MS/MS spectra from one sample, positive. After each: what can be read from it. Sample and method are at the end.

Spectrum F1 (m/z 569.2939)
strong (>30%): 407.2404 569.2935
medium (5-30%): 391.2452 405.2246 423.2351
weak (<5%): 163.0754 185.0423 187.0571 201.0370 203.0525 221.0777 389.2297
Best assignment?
C27H46NaO11+; most likely C27H46O11 as [M+Na]+. No structure assigned. (p = 0.90). Elutes at 240 s.
Peaks: 163.0754 C10H11O2+; 185.0423 C6H10NaO5+; 201.0370 C6H10NaO6+; 203.0525 C6H12NaO6+; 389.2297 C21H34NaO5+; 391.2452 C21H36NaO5+; 405.2246 C21H34NaO6+; 407.2404 C21H36NaO6+; 423.2351 C21H36NaO7+; 569.2935 precursor

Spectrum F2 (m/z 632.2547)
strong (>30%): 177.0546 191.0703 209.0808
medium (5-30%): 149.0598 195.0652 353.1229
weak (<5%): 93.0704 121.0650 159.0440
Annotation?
C28H42NO15+; most likely C28H38O15 as [M+NH4]+. No structure assigned. Class: Prenol lipids. (p = 0.94). Elutes at 245 s.
Peaks: 149.0598 C9H9O2+; 159.0440 C10H7O2+; 177.0546 C10H9O3+; 191.0703 C11H11O3+; 195.0652 C10H11O4+; 209.0808 C11H13O4+; 353.1229 C17H21O8+

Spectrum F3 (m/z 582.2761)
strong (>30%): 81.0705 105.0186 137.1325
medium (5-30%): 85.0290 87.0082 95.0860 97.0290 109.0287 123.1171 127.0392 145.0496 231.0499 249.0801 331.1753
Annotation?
C25H44NO14+; most likely C25H40O14 as [M+NH4]+. No structure assigned. (p = 0.97). Elutes at 246 s.
Peaks: 81.0705 C6H9+; 85.0290 C4H5O2+; 87.0082 C3H3O3+; 95.0860 C7H11+; 97.0290 C5H5O2+; 105.0186 C3H5O4+; 109.0287 C6H5O2+; 123.1171 C9H15+; 127.0392 C6H7O3+; 137.1325 C10H17+; 145.0496 C6H9O4+; 231.0499 C9H11O7+; 331.1753 C16H27O7+

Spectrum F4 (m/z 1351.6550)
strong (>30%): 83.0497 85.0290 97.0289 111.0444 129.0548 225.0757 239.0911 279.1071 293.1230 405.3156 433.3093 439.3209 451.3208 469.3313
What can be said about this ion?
Composition C64H103O30+; not identified further. Class: Prenol lipids. (p = 0.92). Elutes at 238 s.
Peaks: 83.0497 C5H7O+; 85.0290 C4H5O2+; 97.0289 C5H5O2+; 111.0444 C6H7O2+; 129.0548 C6H9O3+; 225.0757 C11H13O5+; 239.0911 C12H15O5+; 293.1230 C12H21O8+; 405.3156 C29H41O+; 439.3209 C29H43O3+; 451.3208 C30H43O3+; 469.3313 C30H45O4+

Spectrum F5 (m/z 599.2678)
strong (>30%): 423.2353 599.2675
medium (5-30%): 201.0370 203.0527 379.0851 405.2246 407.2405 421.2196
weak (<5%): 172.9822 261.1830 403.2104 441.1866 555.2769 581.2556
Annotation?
C27H44NaO13+; most likely C27H44O13 as [M+Na]+. No structure assigned. (p = 0.98). Elutes at 230 s.
Peaks: 201.0370 C6H10NaO6+; 203.0527 C6H12NaO6+; 261.1830 C15H26NaO2+; 379.0851 C12H20NaO12+; 405.2246 C21H34NaO6+; 407.2405 C21H36NaO6+; 421.2196 C21H34NaO7+; 423.2353 C21H36NaO7+; 599.2675 precursor

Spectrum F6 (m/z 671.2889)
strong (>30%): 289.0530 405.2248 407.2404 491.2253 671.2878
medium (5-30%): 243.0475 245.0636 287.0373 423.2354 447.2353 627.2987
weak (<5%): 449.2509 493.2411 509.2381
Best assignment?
C30H48NaO15+; most likely C30H48O15 as [M+Na]+. No structure assigned. (p = 0.97). Elutes at 230 s.
Peaks: 243.0475 C8H12NaO7+; 245.0636 C8H14NaO7+; 287.0373 C9H12NaO9+; 289.0530 C9H14NaO9+; 405.2248 C21H34NaO6+; 407.2404 C21H36NaO6+; 423.2354 C21H36NaO7+; 447.2353 C23H36NaO7+; 449.2509 C23H38NaO7+; 491.2253 C24H36NaO9+; 493.2411 C24H38NaO9+; 509.2381 C24H38NaO10+; 627.2987 C29H48NaO13+; 671.2878 precursor

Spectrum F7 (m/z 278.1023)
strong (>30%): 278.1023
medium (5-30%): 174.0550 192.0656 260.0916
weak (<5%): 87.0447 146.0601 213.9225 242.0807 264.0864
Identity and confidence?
Composition C14H16NO5+; not identified further. (p = 0.99). Elutes at 237 s.
Peaks: 87.0447 C4H7O2+; 146.0601 C9H8NO+; 174.0550 C10H8NO2+; 192.0656 C10H10NO3+; 260.0916 C14H14NO4+; 278.1023 precursor

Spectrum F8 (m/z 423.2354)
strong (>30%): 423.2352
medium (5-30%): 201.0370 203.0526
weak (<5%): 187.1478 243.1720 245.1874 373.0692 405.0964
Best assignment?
C21H36NaO7+; most likely C21H36O7 as [M+Na]+. No structure assigned. (p = 0.99). Elutes at 246 s.
Peaks: 201.0370 C6H10NaO6+; 203.0526 C6H12NaO6+; 243.1720 C15H24NaO+; 245.1874 C15H26NaO+; 423.2352 precursor

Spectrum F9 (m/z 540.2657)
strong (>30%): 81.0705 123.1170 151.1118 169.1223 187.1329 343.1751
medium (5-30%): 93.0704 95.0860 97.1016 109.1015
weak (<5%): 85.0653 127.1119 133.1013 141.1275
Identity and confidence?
C23H42NO13+; most likely C23H38O13 as [M+NH4]+. No structure assigned. (p = 0.95). Elutes at 228 s.
Peaks: 81.0705 C6H9+; 93.0704 C7H9+; 95.0860 C7H11+; 97.1016 C7H13+; 109.1015 C8H13+; 123.1170 C9H15+; 133.1013 C10H13+; 141.1275 C9H17O+; 151.1118 C10H15O+; 169.1223 C10H17O2+; 187.1329 C10H19O3+; 343.1751 C17H27O7+

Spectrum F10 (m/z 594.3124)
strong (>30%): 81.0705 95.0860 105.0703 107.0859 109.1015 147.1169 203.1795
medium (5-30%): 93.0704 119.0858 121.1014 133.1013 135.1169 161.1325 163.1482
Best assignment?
C27H48NO13+; most likely C27H44O13 as [M+NH4]+. No structure assigned. (p = 0.99). Elutes at 227 s.
Peaks: 81.0705 C6H9+; 93.0704 C7H9+; 95.0860 C7H11+; 105.0703 C8H9+; 107.0859 C8H11+; 109.1015 C8H13+; 119.0858 C9H11+; 121.1014 C9H13+; 133.1013 C10H13+; 135.1169 C10H15+; 147.1169 C11H15+; 161.1325 C12H17+; 163.1482 C12H19+; 203.1795 C15H23+

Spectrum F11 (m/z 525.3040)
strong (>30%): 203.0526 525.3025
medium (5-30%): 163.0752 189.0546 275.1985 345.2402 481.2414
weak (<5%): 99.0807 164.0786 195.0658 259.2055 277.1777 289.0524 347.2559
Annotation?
C26H46NaO9+; most likely C26H46O9 as [M+Na]+. No structure assigned. Class: Prenol lipids. (p = 0.94). Elutes at 239 s.
Peaks: 99.0807 C6H11O+; 163.0752 C10H11O2+; 189.0546 C11H9O3+; 195.0658 C10H11O4+; 203.0526 C6H12NaO6+; 259.2055 C18H27O+; 275.1985 C16H28NaO2+; 277.1777 C15H26NaO3+; 345.2402 C20H34NaO3+; 347.2559 C20H36NaO3+; 481.2414 C23H38NaO9+; 525.3025 precursor

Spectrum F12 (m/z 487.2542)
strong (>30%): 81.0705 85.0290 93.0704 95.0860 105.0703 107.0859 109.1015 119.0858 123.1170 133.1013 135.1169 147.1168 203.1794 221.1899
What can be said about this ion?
Composition C24H39O10+; not identified further. (p = 0.95). Elutes at 235 s.
Peaks: 81.0705 C6H9+; 85.0290 C4H5O2+; 93.0704 C7H9+; 95.0860 C7H11+; 105.0703 C8H9+; 107.0859 C8H11+; 109.1015 C8H13+; 119.0858 C9H11+; 123.1170 C9H15+; 133.1013 C10H13+; 135.1169 C10H15+; 147.1168 C11H15+; 203.1794 C15H23+; 221.1899 C15H25O+

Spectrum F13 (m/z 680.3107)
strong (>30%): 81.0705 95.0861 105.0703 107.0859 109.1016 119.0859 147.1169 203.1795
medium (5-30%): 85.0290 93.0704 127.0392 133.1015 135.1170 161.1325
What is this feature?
C30H50NO16+; most likely C30H46O16 as [M+NH4]+. No structure assigned. (p = 0.96). Elutes at 235 s.
Peaks: 81.0705 C6H9+; 85.0290 C4H5O2+; 93.0704 C7H9+; 95.0861 C7H11+; 105.0703 C8H9+; 107.0859 C8H11+; 109.1016 C8H13+; 119.0859 C9H11+; 127.0392 C6H7O3+; 133.1015 C10H13+; 135.1170 C10H15+; 147.1169 C11H15+; 161.1325 C12H17+; 203.1795 C15H23+

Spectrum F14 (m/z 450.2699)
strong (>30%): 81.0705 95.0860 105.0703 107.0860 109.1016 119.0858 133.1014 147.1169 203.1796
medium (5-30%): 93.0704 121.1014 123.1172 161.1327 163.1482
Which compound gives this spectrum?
C21H40NO9+; most likely C21H36O9 as [M+NH4]+. No structure assigned. (p = 0.98). Elutes at 240 s.
Peaks: 81.0705 C6H9+; 93.0704 C7H9+; 95.0860 C7H11+; 105.0703 C8H9+; 107.0860 C8H11+; 109.1016 C8H13+; 119.0858 C9H11+; 121.1014 C9H13+; 123.1172 C9H15+; 133.1014 C10H13+; 147.1169 C11H15+; 161.1327 C12H17+; 163.1482 C12H19+; 203.1796 C15H23+

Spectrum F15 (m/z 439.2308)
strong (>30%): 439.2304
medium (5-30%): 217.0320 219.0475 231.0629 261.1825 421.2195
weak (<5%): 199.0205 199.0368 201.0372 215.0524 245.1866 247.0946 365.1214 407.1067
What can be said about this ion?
C21H36NaO8+; most likely C21H36O8 as [M+Na]+. No structure assigned. (p = 0.97). Elutes at 242 s.
Peaks: 201.0372 C6H10NaO6+; 217.0320 C6H10NaO7+; 219.0475 C6H12NaO7+; 247.0946 C12H16NaO4+; 261.1825 C15H26NaO2+; 421.2195 C21H34NaO7+; 439.2304 precursor

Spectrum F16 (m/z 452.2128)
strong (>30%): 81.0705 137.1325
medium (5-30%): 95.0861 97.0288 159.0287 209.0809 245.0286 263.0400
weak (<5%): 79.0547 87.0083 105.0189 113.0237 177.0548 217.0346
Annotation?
Best ion formula, uncertain: C19H34NO11+. (p = 0.55). Elutes at 244 s.
Peaks: 79.0547 C6H7+; 81.0705 C6H9+; 95.0861 C7H11+; 97.0288 C5H5O2+; 105.0189 C3H5O4+; 113.0237 C5H5O3+; 137.1325 C10H17+; 159.0287 C6H7O5+; 209.0809 C11H13O4+; 263.0400 C9H11O9+

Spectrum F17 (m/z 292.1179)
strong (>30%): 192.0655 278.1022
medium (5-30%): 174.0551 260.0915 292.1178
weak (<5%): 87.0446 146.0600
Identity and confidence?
C15H18NO5+; most likely C15H17NO5 as [M+H]+. No structure assigned. (p = 0.87). Elutes at 232 s.
Peaks: 174.0551 C10H8NO2+; 192.0655 C10H10NO3+; 260.0915 C14H14NO4+; 278.1022 C14H16NO5+; 292.1178 precursor

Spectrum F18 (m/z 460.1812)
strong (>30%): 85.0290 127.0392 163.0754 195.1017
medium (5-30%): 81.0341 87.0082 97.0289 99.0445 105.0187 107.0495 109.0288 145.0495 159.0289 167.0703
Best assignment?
C20H30NO11+; most likely C20H26O11 as [M+NH4]+. No structure assigned. (p = 0.97). Elutes at 236 s.
Peaks: 81.0341 C5H5O+; 85.0290 C4H5O2+; 87.0082 C3H3O3+; 97.0289 C5H5O2+; 99.0445 C5H7O2+; 105.0187 C3H5O4+; 107.0495 C7H7O+; 109.0288 C6H5O2+; 127.0392 C6H7O3+; 145.0495 C6H9O4+; 159.0289 C6H7O5+; 163.0754 C10H11O2+; 167.0703 C9H11O3+; 195.1017 C11H15O3+
Structure candidates for C20H26O11 [M+NH4]+, most likely first: C=CCc1cc(OC)c(OC2OC(COC(=O)CC(=O)O)C(O)C(O)C2O)c(OC)c1 (in silico) (11%); something else (89%)

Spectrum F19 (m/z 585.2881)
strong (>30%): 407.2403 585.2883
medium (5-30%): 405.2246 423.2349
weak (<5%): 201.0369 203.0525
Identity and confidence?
C27H46NaO12+; most likely C27H46O12 as [M+Na]+. No structure assigned. (p = 0.99). Elutes at 227 s.
Peaks: 201.0369 C6H10NaO6+; 203.0525 C6H12NaO6+; 405.2246 C21H34NaO6+; 407.2403 C21H36NaO6+; 585.2883 precursor

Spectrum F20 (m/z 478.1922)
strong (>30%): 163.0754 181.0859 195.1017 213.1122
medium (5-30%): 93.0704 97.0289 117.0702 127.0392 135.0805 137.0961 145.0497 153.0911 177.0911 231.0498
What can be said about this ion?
C20H32NO12+; most likely C20H28O12 as [M+NH4]+. No structure assigned. Class: Prenol lipids. (p = 0.99). Elutes at 237 s.
Peaks: 93.0704 C7H9+; 97.0289 C5H5O2+; 117.0702 C9H9+; 127.0392 C6H7O3+; 135.0805 C9H11O+; 137.0961 C9H13O+; 145.0497 C6H9O4+; 153.0911 C9H13O2+; 163.0754 C10H11O2+; 177.0911 C11H13O2+; 181.0859 C10H13O3+; 195.1017 C11H15O3+; 213.1122 C11H17O4+; 231.0498 C9H11O7+
Structure candidates for C20H28O12 [M+NH4]+, most likely first: COC(=O)C1=COC(OC2OC(COC(=O)CC(=O)O)C(O)C(O)C2O)C2C(C)CCC12 (in silico) (22%); something else (78%)

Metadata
Source: Stachytarpheta cayennensis
Acquired on: Q Exactive
This injection: material: plant; extract: methanol-water (4:1); latitude and longitude as deposited: 21.64 N, 158.06 W; method: C18 reverse phase, positive mode, Q Exactive
Project: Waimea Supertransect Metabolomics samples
